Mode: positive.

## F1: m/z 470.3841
(67.0547 0.06)[C5H7+] (70.0655 0.10) (81.0701 0.17)[C6H9+]
(89.0599 0.08) (93.0700 0.10)[C7H9+] (95.0857 0.14)[C7H11+]
(105.0699 0.07)[C8H9+] (107.0856 0.15)[C8H11+] (109.1013 0.25)[C8H13+]
(112.0759 0.13) (119.0857 0.08)[C9H11+] (121.1012 0.10)[C9H13+]
(125.0962 0.11)[C8H13O+] (127.1118 0.08)[C8H15O+] (133.1012 0.09)[C10H13+]
(135.1170 0.14)[C10H15+] (145.1014 0.20)[C11H13+] (147.1170 0.10)[C11H15+]
(149.1327 0.06)[C11H17+] (159.1171 0.13)[C12H15+] (161.1328 0.07)[C12H17+]
(163.1119 0.09)[C11H15O+] (173.1326 0.08)[C13H17+] (175.1086 0.07)
(213.1642 0.09)[C16H21+] (227.1281 0.28)[C12H19O4+] (227.1789 0.07)[C17H23+]
(253.1953 0.11)[C19H25+] (255.2110 0.11)[C19H27+] (363.3053 0.13)
(381.3157 1.00)[C27H41O+ (loss of H11NO4)] (382.3190 0.34) (399.3264 0.53)[C27H43O2+ (loss of H9NO3)]
(400.3295 0.18) (417.3367 0.33)[C27H45O3+ (loss of 2 H2O + NH3)] (418.3397 0.10)
Result: C27H52NO5+; most likely C27H48O5 as [M+NH4]+. No structure assigned. Likely class: Steroids and steroid derivatives. Elutes at 203 s.
Candidates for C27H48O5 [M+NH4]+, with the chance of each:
5beta-Bufol, CC(CCCC(C)(O)CO)C1CCC2C3C(O)CC4CC(O)CCC4(C)C3CC(O)C12C (0.14)
5b-Cholestane-3a,7a,12a,24,25-pentol, CC(CCC(O)C(C)(C)O)C1CCC2C3C(O)CC4CC(O)CCC4(C)C3CC(O)C12C (0.08)
5b-Cholestane-3a,7a,12a,23R,25-pentol, CC(CC(O)CC(C)(C)O)C1CCC2C3C(O)CC4CC(O)CCC4(C)C3CC(O)C12C (0.05)
5beta-cholestane-3alpha,7alpha,12alpha,24,26-pentol, CC(CO)C(O)CCC(C)C1CCC2C3C(O)CC4CC(O)CCC4(C)C3CC(O)C12C (0.04)
not listed (0.69)

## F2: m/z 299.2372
(81.0711 0.26) (83.0867 0.13) (85.0660 0.33)
(89.0599 0.19) (93.0701 0.16)[C7H9+] (95.0856 0.30)[C7H11+]
(99.0805 0.16)[C6H11O+] (105.0701 0.16)[C8H9+] (107.0857 0.23)[C8H11+]
(109.1014 0.29)[C8H13+] (111.0806 0.24)[C7H11O+] (119.0857 0.18)[C9H11+]
(121.1013 0.21)[C9H13+] (131.0857 0.17)[C10H11+] (133.0861 0.11)
(133.1013 0.17)[C10H13+] (135.1170 0.18)[C10H15+] (145.1014 0.24)[C11H13+]
(147.1170 0.30)[C11H15+] (149.1328 0.15)[C11H17+] (159.1171 0.25)[C12H15+]
(161.1327 0.22)[C12H17+] (171.1170 0.19)[C13H15+] (173.1327 0.15)[C13H17+]
(175.1483 0.13)[C13H19+] (185.1328 0.13)[C14H17+] (187.1484 0.11)[C14H19+]
(189.1276 0.19)[C13H17O+] (199.1485 0.15)[C15H19+] (241.1958 0.11)[C18H25+ (loss of C3H6O)]
(253.1954 0.15)[C19H25+ (loss of C2H6O)] (255.2109 0.26)[C19H27+ (loss of C2H4O)] (257.2268 0.17)[C19H29+ (loss of C2H2O)]
(281.2263 1.00)[C21H29+ (loss of H2O)] (282.2299 0.25) (299.2366 0.99)[C21H31O+ precursor]
Result: The ion is C21H31O+. Elutes at 199 s.
Candidates, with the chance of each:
5beta-pregnan-3,20-dione, CC(=O)C1CCC2C3CCC4CC(=O)CCC4(C)C3CCC12C as [M+H-H2O]+ (0.24)
C=CC1CCC2(C)C(=CCC3C4CCC(=O)C4(C)CCC32)C1 as [M+H]+ (0.08)
not listed (0.68)

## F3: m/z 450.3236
(67.0546 0.16)[C5H7+] (76.0396 0.38)[C2H6NO2+] (81.0701 0.40)[C6H9+]
(83.0858 0.22)[C6H11+] (93.0701 0.26)[C7H9+] (95.0856 0.29)[C7H11+]
(97.1013 0.35)[C7H13+] (107.0856 0.30)[C8H11+] (109.1013 0.26)[C8H13+]
(119.0856 0.19)[C9H11+] (121.1013 0.23)[C9H13+] (123.1169 0.28)[C9H15+]
(125.0963 0.49)[C8H13O+] (133.1013 0.33)[C10H13+] (135.1169 0.20)[C10H15+]
(145.1011 0.16)[C11H13+] (147.1169 0.22)[C11H15+] (149.0599 0.38)[C9H9O2+]
(149.1328 0.22)[C11H17+] (158.0814 0.26)[C7H12NO3+] (159.1171 0.21)[C12H15+]
(161.1327 0.27)[C12H17+] (175.1485 0.21)[C13H19+] (187.1328 0.16)[C10H19O3+]
(189.1123 0.33)[C9H17O4+] (201.1641 0.25)[C15H21+] (215.1797 0.17)[C16H23+]
(227.1280 0.57)[C12H19O4+] (228.1316 0.45) (245.1384 0.51)[C12H21O5+]
(246.1417 0.22) (321.2582 0.22)[C24H33+] (339.2689 0.34)[C24H35O+]
(414.2554 0.37) (414.3018 1.00)[C26H40NO3+ (loss of 2 H2O)] (415.3057 0.34)
Result: Glycoursodeoxycholic acid, CC(CCC(=O)NCC(=O)O)C1CCC2C3C(O)CC4CC(O)CCC4(C)C3CCC12C or a close isomer (C26H43NO5, [M+H]+). Likely class: Steroids and steroid derivatives. Elutes at 202 s.
Candidates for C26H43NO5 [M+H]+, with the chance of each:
glycodeoxycholic acid, CC(CCC(=O)NCC(=O)O)C1CCC2C3CCC4CC(O)CCC4(C)C3CC(O)C12C (0.30)
Glycoursodeoxycholic acid, CC(CCC(=O)NCC(=O)O)C1CCC2C3C(O)CC4CC(O)CCC4(C)C3CCC12C (0.13)
Glycohyodeoxycholic acid, CC(CCC(=O)NCC(=O)O)C1CCC2C3CC(O)C4CC(O)CCC4(C)C3CCC12C (0.05)
not listed (0.52)

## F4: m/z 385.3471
(55.0548 0.07)[C4H7+] (60.0813 0.29) (67.0546 0.18)[C5H7+]
(69.0703 0.08)[C5H9+] (71.0496 0.02) (81.0701 0.31)[C6H9+]
(83.0857 0.36)[C6H11+] (85.0286 0.31) (85.0650 0.09)[C5H9O+]
(93.0700 0.03) (95.0856 1.00)[C7H11+] (97.0650 0.02)
(97.1013 0.13)[C7H13+] (99.0805 0.02) (107.0857 0.05)[C8H11+]
(109.1013 0.89)[C8H13+] (119.0856 0.03) (121.1012 0.04)[C9H13+]
(123.1169 0.18)[C9H15+] (133.1013 0.04)[C10H13+] (135.1168 0.03)
(144.1020 0.10) (145.0497 0.05) (145.1014 0.03)
(147.1169 0.03) (149.1327 0.03) (159.1170 0.04)
(161.1326 0.02) (165.1640 0.29)[C12H21+] (177.1277 0.03)
(183.1745 0.33)[C12H23O+] (189.1639 0.03) (213.1639 0.02)
(327.2169 0.06) (367.3362 0.02) (385.3470 0.07)[C27H45O+ precursor]
Result: Tentative composition C27H45O+. Elutes at 201 s.

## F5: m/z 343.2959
(57.0704 0.02) (60.0813 0.02) (67.0547 0.02)
(69.0703 0.02) (71.0859 0.03) (81.0701 0.03)
(83.0858 0.03) (85.0286 0.23)[C4H5O2+] (89.0599 0.04)
(93.0701 0.03) (95.0493 0.02) (95.0856 0.06)[C7H11+]
(97.1013 0.02) (99.0806 0.02) (105.0336 0.11)[C7H5O+]
(107.0856 0.03) (109.0649 0.02) (109.1013 0.05)[C8H13+]
(119.0857 0.02) (121.1012 0.03) (123.0805 0.05)[C8H11O+]
(125.0962 0.03) (133.0861 0.02) (133.1011 0.02)
(137.0964 0.02) (149.0601 0.02) (155.1069 0.02)
(163.0756 0.16)[C10H11O2+] (164.0789 0.02) (183.1745 0.02)
(240.2324 1.00)[C15H30NO+] (241.2357 0.17) (273.1846 0.02)
(283.1906 0.03) (291.1951 0.08) (309.2051 0.03)
Result: Lauramidopropyl betaine, CCCCCCCCCCCC(=O)NCCC[N+](C)(C)CC(=O)[O-] or a close isomer (C19H39N2O3, [M]+). Likely class: Carboxylic acids and derivatives. Elutes at 197 s.
Candidates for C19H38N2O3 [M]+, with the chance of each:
Lauramidopropyl betaine, CCCCCCCCCCCC(=O)NCCC[N+](C)(C)CC(=O)[O-] (0.93)
not listed (0.07)

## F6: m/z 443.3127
(57.0704 0.14)[C4H9+] (59.0497 0.28)[C3H7O+] (67.0547 0.13)[C5H7+]
(69.0703 0.11)[C5H9+] (71.0496 0.12)[C4H7O+] (71.0860 0.10)[C5H11+]
(81.0702 0.23)[C6H9+] (83.0607 0.21)[C4H7N2+] (83.0857 0.10)[C6H11+]
(84.0447 0.50)[C4H6NO+] (85.0287 0.14)[C4H5O2+] (93.0701 0.18)[C7H9+]
(95.0857 0.26)[C7H11+] (97.1014 0.10)[C7H13+] (99.0442 0.11)[C5H7O2+]
(101.0712 0.17)[C4H9N2O+] (102.0552 0.28)[C4H8NO2+] (107.0858 0.16)[C8H11+]
(109.1014 0.21)[C8H13+] (119.0857 0.08)[C9H11+] (121.1014 0.18)[C9H13+]
(123.1169 0.09)[C9H15+] (125.0964 0.16)[C8H13O+] (129.0660 1.00)[C5H9N2O2+]
(130.0501 0.94)[C5H8NO3+] (133.1015 0.10)[C10H13+] (135.0806 0.07)[C9H11O+]
(135.1171 0.15)[C10H15+] (141.1276 0.11)[C9H17O+] (147.0766 0.67)[C5H11N2O3+]
(149.0602 0.10)[C9H9O2+] (149.0962 0.08)[C10H13O+] (165.0915 0.07)[C10H13O2+]
(183.1381 0.10)[C11H19O2+] (227.1281 0.11)[C12H19O4+] (279.2321 0.24)[C18H31O2+]
Result: C23H43N2O6+; most likely C23H42N2O6 as [M+H]+. No structure assigned. Likely class: Carboxylic acids and derivatives. Elutes at 204 s.

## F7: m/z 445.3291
(59.0496 0.17)[C3H7O+] (67.0546 0.10)[C5H7+] (69.0339 0.09)[C4H5O+]
(69.0703 0.11)[C5H9+] (81.0701 0.22)[C6H9+] (83.0605 0.20)[C4H7N2+]
(83.0858 0.13)[C6H11+] (84.0446 0.51)[C4H6NO+] (93.0700 0.13)[C7H9+]
(95.0856 0.21)[C7H11+] (97.1013 0.13)[C7H13+] (99.0441 0.11)[C5H7O2+]
(101.0710 0.18)[C4H9N2O+] (102.0550 0.32)[C4H8NO2+] (107.0856 0.15)[C8H11+]
(109.1013 0.15)[C8H13+] (119.0856 0.35)[C9H11+] (121.1013 0.11)[C9H13+]
(123.1167 0.08)[C9H15+] (125.0961 0.08)[C8H13O+] (129.0658 0.89)[C5H9N2O2+]
(130.0500 1.00)[C5H8NO3+] (131.0535 0.08) (133.0647 0.11)[C9H9O+]
(133.1011 0.11)[C10H13+] (135.0805 0.09)[C9H11O+] (135.1169 0.08)[C10H15+]
(147.0763 0.65)[C5H11N2O3+] (147.1167 0.08)[C11H15+] (149.0596 0.09)[C9H9O2+]
(165.0911 0.28)[C10H13O2+] (237.1641 0.14)[C18H21+] (245.2265 0.08)
(255.1748 0.11) (298.2738 0.08)[C18H36NO2+] (299.2556 0.09)
Result: C23H45N2O6+; most likely C23H44N2O6 as [M+H]+. No structure assigned. Likely class: Carboxylic acids and derivatives. Elutes at 201 s.

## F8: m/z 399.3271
(67.0547 0.18)[C5H7+] (69.0703 0.14)[C5H9+] (81.0701 0.32)[C6H9+]
(83.0857 0.15)[C6H11+] (84.0446 0.15) (93.0701 0.18)[C7H9+]
(95.0857 0.30)[C7H11+] (97.1013 0.16)[C7H13+] (105.0700 0.16)[C8H9+]
(107.0856 0.26)[C8H11+] (109.1013 0.53)[C8H13+] (119.0857 0.16)[C9H11+]
(121.1013 0.18)[C9H13+] (123.1169 0.14)[C9H15+] (125.0962 0.15)[C8H13O+]
(127.1119 0.12)[C8H15O+] (129.0658 0.27) (130.0501 0.25)
(133.1012 0.17)[C10H13+] (135.1170 0.15)[C10H15+] (145.1014 0.31)[C11H13+]
(147.0765 0.20) (147.1169 0.17)[C11H15+] (149.1327 0.12)[C11H17+]
(159.1171 0.27)[C12H15+] (161.1328 0.14)[C12H17+] (173.1323 0.13)[C13H17+]
(199.1483 0.11)[C15H19+] (213.1642 0.15)[C16H21+] (227.1800 0.14)[C17H23+]
(253.1948 0.12)[C19H25+] (255.2107 0.25)[C19H27+] (271.2273 0.15)
(381.3158 1.00)[C27H41O+ (loss of H2O)] (382.3189 0.33) (399.3274 0.28)[C27H43O2+ precursor]
Result: The ion is C27H43O2+. Likely class: Steroids and steroid derivatives. Elutes at 202 s.

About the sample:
Organism: Homo sapiens
Acquired on: Q Exactive
Material: feces
Time: day 5
Method: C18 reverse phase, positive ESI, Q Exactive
Extract: ethanol-water (9:1)
Repository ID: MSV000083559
